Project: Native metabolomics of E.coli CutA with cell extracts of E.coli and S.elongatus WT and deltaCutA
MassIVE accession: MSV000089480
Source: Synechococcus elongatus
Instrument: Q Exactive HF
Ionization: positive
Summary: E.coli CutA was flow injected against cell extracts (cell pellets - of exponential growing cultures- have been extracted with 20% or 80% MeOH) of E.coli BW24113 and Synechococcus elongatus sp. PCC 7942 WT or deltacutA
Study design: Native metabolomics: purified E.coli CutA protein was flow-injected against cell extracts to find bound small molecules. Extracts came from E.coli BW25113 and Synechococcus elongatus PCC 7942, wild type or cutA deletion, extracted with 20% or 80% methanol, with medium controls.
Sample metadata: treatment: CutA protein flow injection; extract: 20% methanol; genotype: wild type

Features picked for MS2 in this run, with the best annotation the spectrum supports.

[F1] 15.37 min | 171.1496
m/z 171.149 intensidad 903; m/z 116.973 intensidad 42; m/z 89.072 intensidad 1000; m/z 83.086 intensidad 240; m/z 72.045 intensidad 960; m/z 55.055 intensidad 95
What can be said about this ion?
C9H19N2O+; most likely C9H18N2O as [M+H]+. No structure assigned.
Chance of each structure for C9H18N2O [M+H]+: 3-Cyclohexyl-1,1-dimethylurea, CN(C)C(=O)NC1CCCCC1: 28%; none of these: 72%
Annotated peaks: 55.055 C4H7+; 72.045 C3H6NO+ (C6H13N lost); 83.086 C6H11+ (C3H8N2O lost); 89.072 C3H9N2O+ (C6H10 lost); 171.149 C9H19N2O+ (precursor)

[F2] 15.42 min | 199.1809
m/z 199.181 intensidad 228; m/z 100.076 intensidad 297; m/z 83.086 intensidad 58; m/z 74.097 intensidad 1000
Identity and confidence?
C11H23N2O+; most likely C11H22N2O as [M+H]+. No structure assigned. Likely class: Organic carbonic acids and derivatives.
Chance of each structure for C11H22N2O [M+H]+: 3-cyclohexyl-1,1-diethylurea, CCN(CC)C(=O)NC1CCCCC1: 20%; none of these: 80%
Annotated peaks: 74.097 C4H12N+; 83.086 C6H11+; 100.076 C5H10NO+ (C6H13N lost); 199.181 C11H23N2O+ (precursor)

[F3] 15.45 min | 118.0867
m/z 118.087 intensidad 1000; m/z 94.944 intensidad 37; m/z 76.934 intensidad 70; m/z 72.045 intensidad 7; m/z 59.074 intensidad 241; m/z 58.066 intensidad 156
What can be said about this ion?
The ion is C5H12NO2+. Likely class: Carboxylic acids and derivatives.
Annotated peaks: 58.066 C3H8N+ (C2H4O2 lost); 118.087 C5H12NO2+ (precursor)

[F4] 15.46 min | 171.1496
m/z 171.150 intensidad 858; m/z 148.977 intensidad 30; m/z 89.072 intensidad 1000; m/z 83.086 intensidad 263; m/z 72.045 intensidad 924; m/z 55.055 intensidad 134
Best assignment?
C9H19N2O+; most likely C9H18N2O as [M+H]+. No structure assigned.
Chance of each structure for C9H18N2O [M+H]+: 3-Cyclohexyl-1,1-dimethylurea, CN(C)C(=O)NC1CCCCC1: 28%; none of these: 72%
Annotated peaks: 55.055 C4H7+; 72.045 C3H6NO+ (C6H13N lost); 83.086 C6H11+ (C3H8N2O lost); 89.072 C3H9N2O+ (C6H10 lost); 171.150 C9H19N2O+ (precursor)

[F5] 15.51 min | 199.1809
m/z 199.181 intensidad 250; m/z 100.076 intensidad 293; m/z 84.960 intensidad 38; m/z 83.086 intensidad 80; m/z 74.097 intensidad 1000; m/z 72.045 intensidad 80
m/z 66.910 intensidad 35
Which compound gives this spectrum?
C11H23N2O+; most likely C11H22N2O as [M+H]+. No structure assigned. Likely class: Organic carbonic acids and derivatives.
Chance of each structure for C11H22N2O [M+H]+: 3-cyclohexyl-1,1-diethylurea, CCN(CC)C(=O)NC1CCCCC1: 20%; none of these: 80%
Annotated peaks: 72.045 C3H6NO+; 74.097 C4H12N+; 83.086 C6H11+; 100.076 C5H10NO+ (C6H13N lost); 199.181 C11H23N2O+ (precursor)

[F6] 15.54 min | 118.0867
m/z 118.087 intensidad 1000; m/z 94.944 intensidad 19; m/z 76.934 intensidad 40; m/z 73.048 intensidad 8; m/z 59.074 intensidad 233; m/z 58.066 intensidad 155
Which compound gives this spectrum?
The ion is C5H12NO2+.
Annotated peaks: 58.066 C3H8N+ (C2H4O2 lost); 118.087 C5H12NO2+ (precursor)

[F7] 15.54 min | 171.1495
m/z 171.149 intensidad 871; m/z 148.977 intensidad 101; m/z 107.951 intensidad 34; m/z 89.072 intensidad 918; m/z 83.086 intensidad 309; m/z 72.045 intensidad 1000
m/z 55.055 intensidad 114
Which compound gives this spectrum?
C9H19N2O+; most likely C9H18N2O as [M+H]+. No structure assigned.
Chance of each structure for C9H18N2O [M+H]+: 3-Cyclohexyl-1,1-dimethylurea, CN(C)C(=O)NC1CCCCC1: 28%; none of these: 72%
Annotated peaks: 55.055 C4H7+; 72.045 C3H6NO+ (C6H13N lost); 83.086 C6H11+ (C3H8N2O lost); 89.072 C3H9N2O+ (C6H10 lost); 171.149 C9H19N2O+ (precursor)

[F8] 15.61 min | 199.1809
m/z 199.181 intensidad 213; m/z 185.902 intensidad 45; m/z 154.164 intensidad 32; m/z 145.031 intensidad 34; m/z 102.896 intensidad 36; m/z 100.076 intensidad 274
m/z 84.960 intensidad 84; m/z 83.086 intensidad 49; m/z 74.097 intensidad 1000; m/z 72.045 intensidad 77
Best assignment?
C11H23N2O+; most likely C11H22N2O as [M+H]+. No structure assigned. Likely class: Organic carbonic acids and derivatives.
Chance of each structure for C11H22N2O [M+H]+: 3-cyclohexyl-1,1-diethylurea, CCN(CC)C(=O)NC1CCCCC1: 20%; none of these: 80%
Annotated peaks: 72.045 C3H6NO+; 74.097 C4H12N+; 83.086 C6H11+; 100.076 C5H10NO+ (C6H13N lost); 199.181 C11H23N2O+ (precursor)
